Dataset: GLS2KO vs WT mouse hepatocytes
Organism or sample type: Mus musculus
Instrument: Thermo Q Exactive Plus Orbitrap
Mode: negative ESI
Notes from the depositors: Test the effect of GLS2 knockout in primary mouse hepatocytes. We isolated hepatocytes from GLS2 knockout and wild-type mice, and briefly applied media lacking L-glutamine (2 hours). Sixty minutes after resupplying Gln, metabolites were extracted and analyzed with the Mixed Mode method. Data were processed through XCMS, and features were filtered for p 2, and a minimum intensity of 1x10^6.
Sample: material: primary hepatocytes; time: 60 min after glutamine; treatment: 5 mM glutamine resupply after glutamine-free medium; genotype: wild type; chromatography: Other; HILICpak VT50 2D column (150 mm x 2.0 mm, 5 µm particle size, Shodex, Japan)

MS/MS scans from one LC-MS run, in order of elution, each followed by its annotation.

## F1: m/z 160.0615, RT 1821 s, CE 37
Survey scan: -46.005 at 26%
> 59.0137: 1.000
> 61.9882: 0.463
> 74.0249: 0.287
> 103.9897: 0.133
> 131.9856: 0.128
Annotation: Composition C6H10NO4-; not identified further.
Annotated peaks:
- m/z 59.0137 C2H3O2- (loss of C4H7NO2)
- m/z 74.0249 C2H4NO2- (loss of C4H6O2)

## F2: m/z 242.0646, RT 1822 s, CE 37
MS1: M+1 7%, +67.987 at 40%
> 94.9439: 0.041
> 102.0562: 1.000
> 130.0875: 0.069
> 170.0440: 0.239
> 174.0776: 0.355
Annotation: Likely formula C7H13NO4 ([M-H+HCOONa]-, ion C8H13NNaO6-). Likely class: Carboxylic acids and derivatives. Another ion of the same compound would help confirm this.
Annotated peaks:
- m/z 102.0562 C4H8NO2- (loss of C4H5NaO4)
- m/z 130.0875 C6H12NO2- (loss of C2HNaO4)
- m/z 170.0440 C5H9NNaO4- (loss of C3H4O2)
- m/z 174.0776 C7H12NO4- (loss of CHNaO2)

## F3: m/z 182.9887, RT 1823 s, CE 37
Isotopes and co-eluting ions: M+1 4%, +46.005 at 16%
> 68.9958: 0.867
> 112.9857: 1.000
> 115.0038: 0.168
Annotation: Composition C3HF6O2-; not identified further.
Annotated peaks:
- m/z 68.9958 CF3- (loss of C2HF3O2)
- m/z 112.9857 C2F3O2- (loss of CHF3)

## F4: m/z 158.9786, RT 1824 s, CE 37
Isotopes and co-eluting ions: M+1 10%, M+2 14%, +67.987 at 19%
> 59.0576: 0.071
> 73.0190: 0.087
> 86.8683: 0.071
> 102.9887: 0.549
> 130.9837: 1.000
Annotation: No annotation.

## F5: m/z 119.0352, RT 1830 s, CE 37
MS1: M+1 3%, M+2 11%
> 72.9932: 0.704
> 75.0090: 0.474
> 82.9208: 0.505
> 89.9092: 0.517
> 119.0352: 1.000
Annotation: Composition C4H7O4-; not identified further.
Annotated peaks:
- m/z 72.9932 C2HO3- (loss of C2H6O)
- m/z 75.0090 C2H3O3- (loss of C2H4O)
- m/z 119.0352 precursor

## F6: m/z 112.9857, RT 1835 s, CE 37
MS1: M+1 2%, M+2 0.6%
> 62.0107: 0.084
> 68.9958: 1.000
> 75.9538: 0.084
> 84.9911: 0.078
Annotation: Likely formula C2HF3O2 ([M-H]-, ion C2F3O2-). Likely class: Carboxylic acids and derivatives.
Annotated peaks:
- m/z 68.9958 CF3- (loss of CO2)
- m/z 84.9911 CF3O- (loss of CO)
Structure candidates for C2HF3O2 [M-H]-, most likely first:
- 0.49 Trifluoroacetic acid, O=C(O)C(F)(F)F
- 0.19 2,2-difluoro-2-hydroxyacetyl fluoride, O=C(F)C(O)(F)F
- 0.03 fluoro 2,2-difluoroacetate, O=C(OF)C(F)F
- 0.29 none of these

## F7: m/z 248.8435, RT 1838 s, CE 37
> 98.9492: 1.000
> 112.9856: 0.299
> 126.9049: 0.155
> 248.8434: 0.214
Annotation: Unassigned.

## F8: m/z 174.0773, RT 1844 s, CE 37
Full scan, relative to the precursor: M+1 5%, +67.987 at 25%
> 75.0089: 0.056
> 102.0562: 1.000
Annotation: Likely formula C7H13NO4 ([M-H]-, ion C7H12NO4-). Likely class: Carboxylic acids and derivatives.
Annotated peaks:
- m/z 75.0089 C2H3O3- (loss of C5H9NO)
- m/z 102.0562 C4H8NO2- (loss of C3H4O2)

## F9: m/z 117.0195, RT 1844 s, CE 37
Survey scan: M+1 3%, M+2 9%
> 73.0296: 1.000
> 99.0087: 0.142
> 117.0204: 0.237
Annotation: Likely formula C4H6O4 ([M-H]-, ion C4H5O4-).
Annotated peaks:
- m/z 73.0296 C3H5O2- (loss of CO2)
- m/z 99.0087 C4H3O3- (loss of H2O)
- m/z 117.0204 precursor
Structure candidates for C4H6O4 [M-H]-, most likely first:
- 0.36 Succinic acid, O=C(O)CCC(=O)O
- 0.64 none of these

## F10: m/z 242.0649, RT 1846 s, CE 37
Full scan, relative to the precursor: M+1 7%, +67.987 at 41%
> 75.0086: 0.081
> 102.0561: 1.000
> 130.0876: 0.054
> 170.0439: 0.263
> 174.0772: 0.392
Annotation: Likely formula C7H13NO4 ([M-H+HCOONa]-, ion C8H13NNaO6-). Likely class: Carboxylic acids and derivatives. Another ion of the same compound would help confirm this.
Annotated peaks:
- m/z 75.0086 C2H3O3- (loss of C6H10NNaO3)
- m/z 102.0561 C4H8NO2- (loss of C4H5NaO4)
- m/z 130.0876 C6H12NO2- (loss of C2HNaO4)
- m/z 170.0439 C5H9NNaO4- (loss of C3H4O2)
- m/z 174.0772 C7H12NO4- (loss of CHNaO2)

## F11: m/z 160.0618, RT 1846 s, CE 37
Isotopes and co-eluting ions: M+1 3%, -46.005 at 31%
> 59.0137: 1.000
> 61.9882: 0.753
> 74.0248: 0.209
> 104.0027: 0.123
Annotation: Composition C6H10NO4-; not identified further.
Annotated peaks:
- m/z 59.0137 C2H3O2- (loss of C4H7NO2)
- m/z 74.0248 C2H4NO2- (loss of C4H6O2)

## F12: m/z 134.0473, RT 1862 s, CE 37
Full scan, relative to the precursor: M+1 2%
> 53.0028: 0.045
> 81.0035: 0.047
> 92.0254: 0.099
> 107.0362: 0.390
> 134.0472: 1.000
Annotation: Likely formula C5H5N5 ([M-H]-, ion C5H4N5-).
Annotated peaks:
- m/z 92.0254 C4H2N3- (loss of CH2N2)
- m/z 107.0362 C4H3N4- (loss of HCN)
- m/z 134.0472 precursor
Structure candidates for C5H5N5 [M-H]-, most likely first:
- 0.32 Adenine, Nc1nc[nH]c2ncnc1-2
- 0.07 1H-Pyrazolo[3,4-d]pyrimidin-4-amine, Nc1ncnc2[nH]ncc12
- 0.61 none of these

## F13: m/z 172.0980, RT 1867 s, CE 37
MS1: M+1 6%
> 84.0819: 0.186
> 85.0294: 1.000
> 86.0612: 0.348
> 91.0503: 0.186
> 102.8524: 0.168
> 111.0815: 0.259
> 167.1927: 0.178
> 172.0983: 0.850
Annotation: Composition C8H14NO3-; not identified further.
Annotated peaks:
- m/z 84.0819 C5H10N- (loss of C3H4O3)
- m/z 85.0294 C4H5O2- (loss of C4H9NO)
- m/z 86.0612 C4H8NO- (loss of C4H6O2)
- m/z 111.0815 C7H11O- (loss of CH3NO2)
- m/z 172.0983 precursor

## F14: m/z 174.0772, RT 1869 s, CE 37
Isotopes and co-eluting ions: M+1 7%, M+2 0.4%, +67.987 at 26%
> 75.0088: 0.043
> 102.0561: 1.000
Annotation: Likely formula C7H13NO4 ([M-H]-, ion C7H12NO4-). Likely class: Carboxylic acids and derivatives.
Annotated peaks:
- m/z 75.0088 C2H3O3- (loss of C5H9NO)
- m/z 102.0561 C4H8NO2- (loss of C3H4O2)

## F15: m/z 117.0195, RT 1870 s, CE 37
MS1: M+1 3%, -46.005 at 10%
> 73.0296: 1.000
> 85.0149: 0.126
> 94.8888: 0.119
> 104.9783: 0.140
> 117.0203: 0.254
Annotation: Composition C4H5O4-; not identified further.
Annotated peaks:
- m/z 73.0296 C3H5O2- (loss of CO2)
- m/z 117.0203 precursor

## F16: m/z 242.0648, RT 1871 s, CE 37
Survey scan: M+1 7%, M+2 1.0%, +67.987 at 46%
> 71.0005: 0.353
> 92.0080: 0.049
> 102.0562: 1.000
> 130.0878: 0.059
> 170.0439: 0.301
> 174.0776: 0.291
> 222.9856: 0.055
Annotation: Likely formula C7H13NO4 ([M-H+HCOONa]-, ion C8H13NNaO6-). Likely class: Carboxylic acids and derivatives. Another ion of the same compound would help confirm this.
Annotated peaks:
- m/z 102.0562 C4H8NO2- (loss of C4H5NaO4)
- m/z 130.0878 C6H12NO2- (loss of C2HNaO4)
- m/z 170.0439 C5H9NNaO4- (loss of C3H4O2)
- m/z 174.0776 C7H12NO4- (loss of CHNaO2)

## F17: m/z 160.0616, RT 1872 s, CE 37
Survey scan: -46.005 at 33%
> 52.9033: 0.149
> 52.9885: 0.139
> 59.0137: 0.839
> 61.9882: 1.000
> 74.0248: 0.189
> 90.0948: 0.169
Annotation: Composition C6H10NO4-; not identified further.
Annotated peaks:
- m/z 59.0137 C2H3O2- (loss of C4H7NO2)
- m/z 74.0248 C2H4NO2- (loss of C4H6O2)

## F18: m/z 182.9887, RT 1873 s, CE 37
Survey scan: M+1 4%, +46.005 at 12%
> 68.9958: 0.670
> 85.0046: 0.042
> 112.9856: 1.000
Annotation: Composition C3HF6O2-; not identified further.
Annotated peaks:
- m/z 68.9958 CF3- (loss of C2HF3O2)
- m/z 112.9856 C2F3O2- (loss of CHF3)

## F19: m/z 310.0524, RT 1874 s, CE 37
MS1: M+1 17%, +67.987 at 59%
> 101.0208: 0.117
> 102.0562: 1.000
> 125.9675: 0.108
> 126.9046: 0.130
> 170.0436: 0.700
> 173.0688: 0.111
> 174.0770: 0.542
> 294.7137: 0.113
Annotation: No annotation.

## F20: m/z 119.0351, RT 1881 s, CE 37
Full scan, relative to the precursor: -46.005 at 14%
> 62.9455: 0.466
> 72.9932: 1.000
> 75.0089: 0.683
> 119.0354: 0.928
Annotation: Composition C4H7O4-; not identified further.
Annotated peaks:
- m/z 72.9932 C2HO3- (loss of C2H6O)
- m/z 75.0089 C2H3O3- (loss of C2H4O)
- m/z 119.0354 precursor

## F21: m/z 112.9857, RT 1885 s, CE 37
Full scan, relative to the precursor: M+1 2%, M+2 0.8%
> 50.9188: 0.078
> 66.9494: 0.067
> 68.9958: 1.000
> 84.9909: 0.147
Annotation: Likely formula C2HF3O2 ([M-H]-, ion C2F3O2-). Likely class: Carboxylic acids and derivatives.
Annotated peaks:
- m/z 68.9958 CF3- (loss of CO2)
- m/z 84.9909 CF3O- (loss of CO)
Structure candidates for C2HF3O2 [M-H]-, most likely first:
- 0.41 Trifluoroacetic acid, O=C(O)C(F)(F)F
- 0.22 2,2-difluoro-2-hydroxyacetyl fluoride, O=C(F)C(O)(F)F
- 0.37 none of these

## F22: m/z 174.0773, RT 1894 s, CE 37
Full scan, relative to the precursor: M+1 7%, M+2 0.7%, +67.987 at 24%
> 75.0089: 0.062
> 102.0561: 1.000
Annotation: Likely formula C7H13NO4 ([M-H]-, ion C7H12NO4-). Likely class: Carboxylic acids and derivatives.
Annotated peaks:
- m/z 75.0089 C2H3O3- (loss of C5H9NO)
- m/z 102.0561 C4H8NO2- (loss of C3H4O2)

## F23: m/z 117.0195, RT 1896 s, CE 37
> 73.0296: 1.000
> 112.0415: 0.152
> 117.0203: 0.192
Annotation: Likely formula C4H6O4 ([M-H]-, ion C4H5O4-).
Annotated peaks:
- m/z 73.0296 C3H5O2- (loss of CO2)
- m/z 117.0203 precursor
Structure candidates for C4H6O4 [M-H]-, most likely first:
- 0.08 Succinic acid, O=C(O)CCC(=O)O
- 0.08 CC(O)C(=O)C(=O)O
- 0.03 Methylmalonic acid, CC(C(=O)O)C(=O)O
- 0.81 none of these

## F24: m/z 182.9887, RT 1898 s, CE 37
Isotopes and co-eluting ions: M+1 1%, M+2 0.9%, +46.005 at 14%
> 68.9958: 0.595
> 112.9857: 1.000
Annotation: Composition C3HF6O2-; not identified further.
Annotated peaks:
- m/z 68.9958 CF3- (loss of C2HF3O2)
- m/z 112.9857 C2F3O2- (loss of CHF3)

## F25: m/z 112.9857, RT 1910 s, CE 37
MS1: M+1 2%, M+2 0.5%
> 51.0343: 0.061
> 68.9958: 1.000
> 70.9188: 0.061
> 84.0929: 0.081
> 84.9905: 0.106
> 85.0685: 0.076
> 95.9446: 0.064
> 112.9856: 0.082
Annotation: Likely formula C2HF3O2 ([M-H]-, ion C2F3O2-). Likely class: Carboxylic acids and derivatives.
Annotated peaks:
- m/z 68.9958 CF3- (loss of CO2)
- m/z 84.9905 CF3O- (loss of CO)
- m/z 112.9856 precursor
Structure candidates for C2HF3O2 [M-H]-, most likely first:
- 0.49 Trifluoroacetic acid, O=C(O)C(F)(F)F
- 0.20 2,2-difluoro-2-hydroxyacetyl fluoride, O=C(F)C(O)(F)F
- 0.31 none of these

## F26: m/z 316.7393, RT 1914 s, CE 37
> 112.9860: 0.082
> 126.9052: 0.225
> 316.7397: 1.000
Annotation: No confident match or formula.

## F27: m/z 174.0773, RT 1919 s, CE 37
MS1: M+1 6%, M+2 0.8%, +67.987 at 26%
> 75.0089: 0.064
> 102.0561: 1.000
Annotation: Likely formula C7H13NO4 ([M-H]-, ion C7H12NO4-). Likely class: Carboxylic acids and derivatives.
Annotated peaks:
- m/z 75.0089 C2H3O3- (loss of C5H9NO)
- m/z 102.0561 C4H8NO2- (loss of C3H4O2)

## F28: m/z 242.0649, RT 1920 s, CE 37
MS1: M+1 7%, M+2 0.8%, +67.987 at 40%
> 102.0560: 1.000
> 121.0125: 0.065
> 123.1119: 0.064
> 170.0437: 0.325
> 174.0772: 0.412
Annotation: Likely formula C7H13NO4 ([M-H+HCOONa]-, ion C8H13NNaO6-). Likely class: Carboxylic acids and derivatives. Another ion of the same compound would help confirm this.
Annotated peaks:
- m/z 102.0560 C4H8NO2- (loss of C4H5NaO4)
- m/z 170.0437 C5H9NNaO4- (loss of C3H4O2)
- m/z 174.0772 C7H12NO4- (loss of CHNaO2)

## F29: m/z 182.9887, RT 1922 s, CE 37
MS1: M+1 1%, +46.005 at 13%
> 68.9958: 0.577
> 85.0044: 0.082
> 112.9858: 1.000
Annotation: Composition C3HF6O2-; not identified further.
Annotated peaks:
- m/z 68.9958 CF3- (loss of C2HF3O2)
- m/z 112.9858 C2F3O2- (loss of CHF3)

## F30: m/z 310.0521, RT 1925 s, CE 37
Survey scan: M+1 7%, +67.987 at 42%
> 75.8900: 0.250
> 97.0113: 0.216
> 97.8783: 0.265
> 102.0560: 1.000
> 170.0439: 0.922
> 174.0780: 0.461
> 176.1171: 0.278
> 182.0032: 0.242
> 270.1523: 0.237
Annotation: Unknown.
